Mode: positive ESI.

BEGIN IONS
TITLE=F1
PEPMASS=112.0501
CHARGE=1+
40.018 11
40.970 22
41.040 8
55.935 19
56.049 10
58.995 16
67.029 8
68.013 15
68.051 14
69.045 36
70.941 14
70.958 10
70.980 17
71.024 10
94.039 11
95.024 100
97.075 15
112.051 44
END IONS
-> Ion C4H6N3O+, likely [M+H]+ of C4H5N3O; structure open. (p = 1.00). Eluted at 1.1 min.
Ranked candidates for C4H5N3O [M+H]+: Cytosine, N=c1ccnc(O)[nH]1 (32%); not listed (68%)
Fragment ions: 112.051: C4H6N3O+ precursor; 95.024: C4H3N2O+ (NH3 lost); 94.039: C4H4N3+ (H2O lost); 71.024: C2H3N2O+ (C2H3N lost); 69.045: C3H5N2+ (HNCO lost); 68.013: C3H2NO+ (CH4N2 lost); 67.029: C3H3N2+ (CH3NO lost); 56.049: C3H6N+ (CN2O lost); 41.040: C3H5+ (CHN3O lost); 40.018: C2H2N+ (C2H4N2O lost)

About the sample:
Species: Homo sapiens
MS platform: 6545 Q-TOF LC/MS
Dose: 5 uL injection
Method: reversed-phase LC
Title: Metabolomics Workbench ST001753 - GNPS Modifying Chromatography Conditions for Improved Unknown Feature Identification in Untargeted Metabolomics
Keywords: GNPS
MassIVE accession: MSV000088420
